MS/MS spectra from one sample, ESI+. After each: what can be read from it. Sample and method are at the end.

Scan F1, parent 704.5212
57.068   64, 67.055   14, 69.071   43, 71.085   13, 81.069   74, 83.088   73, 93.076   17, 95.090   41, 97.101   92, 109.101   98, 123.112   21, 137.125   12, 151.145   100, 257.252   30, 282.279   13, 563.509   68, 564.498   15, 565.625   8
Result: Fragment formulas: 109.101 C8H13+, 97.101 C7H13+, 81.069 C6H9+, 57.068 C4H9+. Level 3: PE 33:1 | C38H74NO8P | [M+H]+. It comes off at 29.1 min.

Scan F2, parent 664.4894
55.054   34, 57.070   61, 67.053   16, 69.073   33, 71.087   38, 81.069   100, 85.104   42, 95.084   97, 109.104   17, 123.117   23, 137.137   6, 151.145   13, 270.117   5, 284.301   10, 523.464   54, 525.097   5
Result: Fragments: 123.117 C9H15+, 95.084 C7H11+, 81.069 C6H9+, 71.087 C5H11+, 57.070 C4H9+, 55.054 C4H7+. phosphatidylethanolamine; PE 30:0; C35H70NO8P; [M+H]+. It comes off at 29.2 min.

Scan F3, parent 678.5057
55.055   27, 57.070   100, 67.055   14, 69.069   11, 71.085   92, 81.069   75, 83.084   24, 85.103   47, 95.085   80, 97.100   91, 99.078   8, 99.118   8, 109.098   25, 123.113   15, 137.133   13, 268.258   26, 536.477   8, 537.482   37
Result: Assigned ions: 97.100 C7H13+, 95.085 C7H11+, 81.069 C6H9+, 71.085 C5H11+, 57.070 C4H9+, 55.055 C4H7+. Level 3: PE 31:0 | C36H72NO8P | [M+H]+. It comes off at 29.3 min.

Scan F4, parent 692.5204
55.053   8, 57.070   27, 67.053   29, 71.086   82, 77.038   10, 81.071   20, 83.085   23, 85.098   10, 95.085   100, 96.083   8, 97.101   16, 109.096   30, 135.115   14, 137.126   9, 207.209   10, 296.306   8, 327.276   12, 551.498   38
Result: Fragments are those of a phosphatidylethanolamine. Mass fits PE 32:0, C37H74NO8P, as [M+H]+. It comes off at 29.3 min.

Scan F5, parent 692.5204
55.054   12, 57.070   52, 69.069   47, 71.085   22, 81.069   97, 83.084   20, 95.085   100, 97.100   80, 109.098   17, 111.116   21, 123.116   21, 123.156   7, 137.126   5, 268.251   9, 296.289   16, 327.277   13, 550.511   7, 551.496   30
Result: C37H75NO8P+; most likely C37H74NO8P as [M+H]+. No structure assigned. Estimated probability 0.96. It comes off at 29.4 min.

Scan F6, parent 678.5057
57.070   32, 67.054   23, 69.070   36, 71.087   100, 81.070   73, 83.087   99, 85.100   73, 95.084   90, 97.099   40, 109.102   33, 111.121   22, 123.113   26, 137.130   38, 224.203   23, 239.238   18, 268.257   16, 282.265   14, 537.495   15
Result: Ion formula C36H73NO8P+; adduct and structure open. Likely class: Glycerophospholipids. Estimated probability 0.96. It comes off at 29.5 min.

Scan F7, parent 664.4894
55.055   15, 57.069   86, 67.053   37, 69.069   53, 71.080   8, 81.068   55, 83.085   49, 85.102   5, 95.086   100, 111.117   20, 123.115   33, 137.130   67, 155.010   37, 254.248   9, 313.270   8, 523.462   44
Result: Ion formula C35H71NO8P+; adduct and structure open. Estimated probability 1.00. It comes off at 29.5 min.

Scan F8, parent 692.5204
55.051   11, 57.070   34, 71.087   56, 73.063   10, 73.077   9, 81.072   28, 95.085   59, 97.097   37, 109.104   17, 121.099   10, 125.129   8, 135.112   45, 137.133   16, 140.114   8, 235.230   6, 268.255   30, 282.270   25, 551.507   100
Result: Peaks explained: 551.507 C35H67O4+, 95.085 C7H11+, 71.087 C5H11+, 57.070 C4H9+. Level 3: PE 32:0 | C37H74NO8P | [M+H]+. Sum composition; the individual chains are not resolved. It comes off at 29.6 min.

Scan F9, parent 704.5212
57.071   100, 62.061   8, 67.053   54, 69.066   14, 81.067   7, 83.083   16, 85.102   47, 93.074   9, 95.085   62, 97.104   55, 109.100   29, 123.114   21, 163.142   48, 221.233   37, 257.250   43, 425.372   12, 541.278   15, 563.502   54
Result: Assigned ions: 95.085 C7H11+, 57.071 C4H9+. Fragments are those of a phosphatidylethanolamine. Mass fits PE 33:1, C38H74NO8P, as [M+H]+. It comes off at 29.6 min.

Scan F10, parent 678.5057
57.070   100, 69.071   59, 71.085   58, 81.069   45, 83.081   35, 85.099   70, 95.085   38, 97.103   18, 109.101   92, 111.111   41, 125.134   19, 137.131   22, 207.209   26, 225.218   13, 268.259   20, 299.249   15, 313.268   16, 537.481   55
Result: Lipid: PE 31:0 (C36H72NO8P, [M+H]+). It comes off at 29.7 min.

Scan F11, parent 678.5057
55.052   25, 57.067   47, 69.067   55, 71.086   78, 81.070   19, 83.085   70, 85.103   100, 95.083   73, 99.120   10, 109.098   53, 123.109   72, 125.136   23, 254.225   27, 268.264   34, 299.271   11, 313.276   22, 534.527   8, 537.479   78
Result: Fragment formulas: 268.264 C17H34NO+, 85.103 C6H13+, 83.085 C6H11+, 71.086 C5H11+. Level 3: PE 31:0 | C36H72NO8P | [M+H]+. It comes off at 29.7 min.

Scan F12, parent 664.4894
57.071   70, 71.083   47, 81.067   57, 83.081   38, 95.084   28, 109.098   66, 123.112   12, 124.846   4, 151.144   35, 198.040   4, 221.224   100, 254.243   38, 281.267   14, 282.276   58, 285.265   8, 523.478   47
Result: Fragments: 282.276 C18H36NO+, 221.224 C16H29+, 198.040 C8H8NO5+, 95.084 C7H11+, 57.071 C4H9+. Level 3: PE 30:0 | C35H70NO8P | [M+H]+. Only the total of carbons and double bonds is known. It comes off at 29.7 min.

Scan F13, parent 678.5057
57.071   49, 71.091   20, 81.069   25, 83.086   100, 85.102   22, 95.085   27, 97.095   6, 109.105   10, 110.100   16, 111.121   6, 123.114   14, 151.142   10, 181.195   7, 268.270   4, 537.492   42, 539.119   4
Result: PE 31:0, C36H72NO8P, [M+H]+; phosphatidylethanolamine by its class-specific fragments. Sum composition; the individual chains are not resolved. It comes off at 29.9 min.

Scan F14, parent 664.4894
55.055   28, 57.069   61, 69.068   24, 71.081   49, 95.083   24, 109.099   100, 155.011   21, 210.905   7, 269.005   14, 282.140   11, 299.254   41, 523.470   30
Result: [M+H]+ of PE 30:0, C35H70NO8P (rule-based lipid annotation). It comes off at 29.9 min.

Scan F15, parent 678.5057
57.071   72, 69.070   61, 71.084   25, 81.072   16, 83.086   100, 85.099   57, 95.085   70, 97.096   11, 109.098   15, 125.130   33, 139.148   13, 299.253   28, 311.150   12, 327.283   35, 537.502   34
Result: Ion formula C36H73NO8P+; adduct and structure open. Estimated probability 0.96. It comes off at 30.1 min.

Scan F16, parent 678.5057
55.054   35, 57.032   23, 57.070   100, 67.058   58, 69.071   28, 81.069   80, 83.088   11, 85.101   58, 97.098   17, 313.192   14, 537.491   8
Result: Fragments: 85.101 C6H13+, 81.069 C6H9+, 57.070 C4H9+, 55.054 C4H7+. Ion formula C36H73NO8P+; adduct and structure open. Likely class: Glycerophospholipids. Estimated probability 0.95. It comes off at 30.3 min.

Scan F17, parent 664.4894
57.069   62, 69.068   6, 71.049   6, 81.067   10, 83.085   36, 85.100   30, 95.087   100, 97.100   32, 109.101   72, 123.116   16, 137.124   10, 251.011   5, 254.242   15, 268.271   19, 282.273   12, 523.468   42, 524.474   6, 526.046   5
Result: Main product ions: 109.101 C8H13+, 95.087 C7H11+. [M+H]+ of PE 30:0, C35H70NO8P (rule-based lipid annotation). It comes off at 33.8 min.

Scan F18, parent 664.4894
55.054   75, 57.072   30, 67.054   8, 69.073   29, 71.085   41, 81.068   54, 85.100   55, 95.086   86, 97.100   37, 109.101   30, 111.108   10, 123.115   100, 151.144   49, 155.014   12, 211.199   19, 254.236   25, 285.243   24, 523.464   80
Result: Level 3: PE 30:0 | C35H70NO8P | [M+H]+. It comes off at 33.9 min.

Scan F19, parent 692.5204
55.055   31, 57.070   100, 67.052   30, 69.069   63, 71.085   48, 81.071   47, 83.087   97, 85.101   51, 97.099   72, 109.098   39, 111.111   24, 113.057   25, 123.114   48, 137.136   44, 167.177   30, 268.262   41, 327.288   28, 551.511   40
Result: Fragments are those of a phosphatidylethanolamine. Mass fits PE 32:0, C37H74NO8P, as [M+H]+. It comes off at 33.9 min.

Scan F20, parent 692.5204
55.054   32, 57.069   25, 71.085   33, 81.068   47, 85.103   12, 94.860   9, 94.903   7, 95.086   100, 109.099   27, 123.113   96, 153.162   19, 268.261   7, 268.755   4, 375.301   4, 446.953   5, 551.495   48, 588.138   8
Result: Fragment formulas: 109.099 C8H13+, 95.086 C7H11+, 81.068 C6H9+, 71.085 C5H11+, 57.069 C4H9+, 55.054 C4H7+. PE 32:0, C37H74NO8P, [M+H]+; phosphatidylethanolamine by its class-specific fragments. Sum composition; the individual chains are not resolved. It comes off at 34.1 min.

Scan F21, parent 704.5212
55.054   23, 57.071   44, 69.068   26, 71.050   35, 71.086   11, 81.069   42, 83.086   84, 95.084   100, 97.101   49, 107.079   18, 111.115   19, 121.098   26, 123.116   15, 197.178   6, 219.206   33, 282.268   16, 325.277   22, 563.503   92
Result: Peaks explained: 563.503 C36H67O4+, 95.084 C7H11+. PE 33:1, C38H74NO8P, [M+H]+; phosphatidylethanolamine by its class-specific fragments. It comes off at 34.1 min.

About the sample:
Source: Streptomyces sp.
Acquired on: 6530A Q-TOF LC/MS
Latitude and longitude as deposited: 26.59 N, 102.03 W
Data set: Mexican Actinobacterial Isolates
